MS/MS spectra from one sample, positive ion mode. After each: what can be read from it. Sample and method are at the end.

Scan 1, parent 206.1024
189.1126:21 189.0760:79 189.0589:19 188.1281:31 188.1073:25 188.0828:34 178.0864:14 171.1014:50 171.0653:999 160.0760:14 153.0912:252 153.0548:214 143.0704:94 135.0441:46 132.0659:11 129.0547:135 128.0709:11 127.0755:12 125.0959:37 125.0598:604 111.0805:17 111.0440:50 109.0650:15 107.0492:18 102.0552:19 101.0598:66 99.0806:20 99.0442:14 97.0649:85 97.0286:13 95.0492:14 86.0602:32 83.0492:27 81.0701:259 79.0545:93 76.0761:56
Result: C8H16NO5+; most likely C8H12O5 as [M+NH4]+. No structure assigned. It comes off at 1.2 min.
Peaks:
79.0545 C6H7+
81.0701 C6H9+
97.0649 C6H9O+
101.0598 C5H9O2+
111.0440 C6H7O2+ (loss of C2H9NO3)
125.0598 C7H9O2+ (loss of CH7NO3)
129.0547 C6H9O3+ (loss of C2H7NO2)
135.0441 C8H7O2+ (loss of H9NO3)
143.0704 C7H11O3+ (loss of CH5NO2)
153.0548 C8H9O3+ (loss of 2 H2O + NH3)
171.0653 C8H11O4+ (loss of H2O + NH3)
189.0760 C8H13O5+ (loss of NH3)

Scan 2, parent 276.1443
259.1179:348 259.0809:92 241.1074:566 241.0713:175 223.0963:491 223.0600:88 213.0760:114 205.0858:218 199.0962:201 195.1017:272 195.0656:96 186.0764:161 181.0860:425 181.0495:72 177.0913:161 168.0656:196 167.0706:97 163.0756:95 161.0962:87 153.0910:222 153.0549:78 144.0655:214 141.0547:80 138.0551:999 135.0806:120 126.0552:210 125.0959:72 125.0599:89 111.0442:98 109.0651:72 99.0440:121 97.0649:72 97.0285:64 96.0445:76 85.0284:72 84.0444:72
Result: The ion is C12H22NO6+. It comes off at 1.3 min.
Peaks:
85.0284 C4H5O2+
97.0285 C5H5O2+
97.0649 C6H9O+
99.0440 C5H7O2+
109.0651 C7H9O+
111.0442 C6H7O2+
125.0599 C7H9O2+
125.0959 C8H13O+
141.0547 C7H9O3+
153.0910 C9H13O2+
161.0962 C11H13O+
163.0756 C10H11O2+
167.0706 C9H11O3+
177.0913 C11H13O2+ (loss of CH9NO4)
181.0495 C9H9O4+ (loss of C3H13NO2)
181.0860 C10H13O3+ (loss of C2H9NO3)
186.0764 C8H12NO4+ (loss of C4H10O2)
195.0656 C10H11O4+ (loss of C2H11NO2)
195.1017 C11H15O3+ (loss of CH7NO3)
199.0962 C10H15O4+ (loss of C2H7NO2)
205.0858 C12H13O3+ (loss of H9NO3)
213.0760 C10H13O5+ (loss of C2H9NO)
223.0963 C12H15O4+ (loss of 2 H2O + NH3)
241.1074 C12H17O5+ (loss of H2O + NH3)
259.1179 C12H19O6+ (loss of NH3)

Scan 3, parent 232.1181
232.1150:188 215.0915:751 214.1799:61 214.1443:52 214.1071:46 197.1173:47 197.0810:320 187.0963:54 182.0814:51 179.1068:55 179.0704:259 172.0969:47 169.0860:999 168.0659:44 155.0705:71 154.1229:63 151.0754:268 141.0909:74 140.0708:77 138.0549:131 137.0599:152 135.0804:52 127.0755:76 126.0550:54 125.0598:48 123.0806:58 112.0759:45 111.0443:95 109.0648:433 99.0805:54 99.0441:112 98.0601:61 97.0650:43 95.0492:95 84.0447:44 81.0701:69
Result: The ion is C10H18NO5+. It comes off at 1.2 min.
Peaks:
81.0701 C6H9+
95.0492 C6H7O+
97.0650 C6H9O+
99.0441 C5H7O2+
99.0805 C6H11O+
109.0648 C7H9O+
111.0443 C6H7O2+
125.0598 C7H9O2+
127.0755 C7H11O2+
137.0599 C8H9O2+ (loss of C2H9NO3)
141.0909 C8H13O2+ (loss of C2H5NO3)
151.0754 C9H11O2+ (loss of CH7NO3)
154.1229 C9H16NO+ (loss of CH2O4)
155.0705 C8H11O3+ (loss of C2H7NO2)
168.0659 C8H10NO3+ (loss of C2H8O2)
169.0860 C9H13O3+ (loss of CH5NO2)
172.0969 C8H14NO3+ (loss of C2H4O2)
179.0704 C10H11O3+ (loss of 2 H2O + NH3)
182.0814 C9H12NO3+ (loss of CH6O2)
187.0963 C9H15O4+ (loss of CH3NO)
197.0810 C10H13O4+ (loss of H2O + NH3)
214.1071 C10H16NO4+ (loss of H2O)
215.0915 C10H15O5+ (loss of NH3)

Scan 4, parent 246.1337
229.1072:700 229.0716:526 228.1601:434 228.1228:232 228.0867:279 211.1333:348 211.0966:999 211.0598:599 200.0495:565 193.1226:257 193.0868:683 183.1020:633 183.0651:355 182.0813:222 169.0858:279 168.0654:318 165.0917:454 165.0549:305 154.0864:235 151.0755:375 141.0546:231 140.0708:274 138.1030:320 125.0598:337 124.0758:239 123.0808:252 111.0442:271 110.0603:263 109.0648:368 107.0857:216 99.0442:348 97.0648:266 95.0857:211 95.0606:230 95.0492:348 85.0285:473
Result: The ion is C11H20NO5+. It comes off at 1.3 min.
Peaks:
85.0285 C4H5O2+
95.0492 C6H7O+
95.0857 C7H11+
97.0648 C6H9O+
99.0442 C5H7O2+
107.0857 C8H11+
109.0648 C7H9O+
111.0442 C6H7O2+
125.0598 C7H9O2+
141.0546 C7H9O3+
151.0755 C9H11O2+ (loss of C2H9NO3)
154.0864 C8H12NO2+ (loss of C3H8O3)
165.0549 C9H9O3+ (loss of C2H11NO2)
165.0917 C10H13O2+ (loss of CH7NO3)
168.0654 C8H10NO3+ (loss of C3H10O2)
169.0858 C9H13O3+ (loss of C2H7NO2)
182.0813 C9H12NO3+ (loss of C2H8O2)
183.0651 C9H11O4+ (loss of C2H9NO)
183.1020 C10H15O3+ (loss of CH5NO2)
193.0868 C11H13O3+ (loss of 2 H2O + NH3)
211.0966 C11H15O4+ (loss of H2O + NH3)
228.1228 C11H18NO4+ (loss of H2O)
229.1072 C11H17O5+ (loss of NH3)

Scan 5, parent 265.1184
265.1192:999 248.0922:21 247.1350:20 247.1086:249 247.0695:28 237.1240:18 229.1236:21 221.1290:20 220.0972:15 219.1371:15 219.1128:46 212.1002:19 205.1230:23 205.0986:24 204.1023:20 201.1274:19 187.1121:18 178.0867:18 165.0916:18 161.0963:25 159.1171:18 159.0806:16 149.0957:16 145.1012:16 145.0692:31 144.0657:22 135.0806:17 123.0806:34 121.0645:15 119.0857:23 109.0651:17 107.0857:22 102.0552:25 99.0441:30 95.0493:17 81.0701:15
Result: The ion is C13H17N2O4+. It comes off at 1.2 min.
Peaks:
81.0701 C6H9+
95.0493 C6H7O+
99.0441 C5H7O2+
102.0552 C4H8NO2+
107.0857 C8H11+
109.0651 C7H9O+
119.0857 C9H11+
121.0645 C8H9O+
144.0657 C6H10NO3+
145.1012 C11H13+
159.0806 C11H11O+
159.1171 C12H15+
161.0963 C11H13O+
165.0916 C10H13O2+
178.0867 C10H12NO2+ (loss of C3H5NO2)
204.1023 C12H14NO2+ (loss of CH3NO2)
219.1128 C12H15N2O2+ (loss of CH2O2)
220.0972 C12H14NO3+ (loss of CH3NO)
221.1290 C12H17N2O2+ (loss of CO2)
237.1240 C12H17N2O3+ (loss of CO)
247.1086 C13H15N2O3+ (loss of H2O)
248.0922 C13H14NO4+ (loss of NH3)
265.1192 precursor

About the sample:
Source given for the study: environmental samples
Acquired on: Q Exactive
Study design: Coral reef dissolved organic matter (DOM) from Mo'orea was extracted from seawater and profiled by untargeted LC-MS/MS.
Material: seawater DOM (PPL extract)
Setting: coral reef, Mo'orea
Method: Q Exactive LC-MS/MS, PPL extract
Study: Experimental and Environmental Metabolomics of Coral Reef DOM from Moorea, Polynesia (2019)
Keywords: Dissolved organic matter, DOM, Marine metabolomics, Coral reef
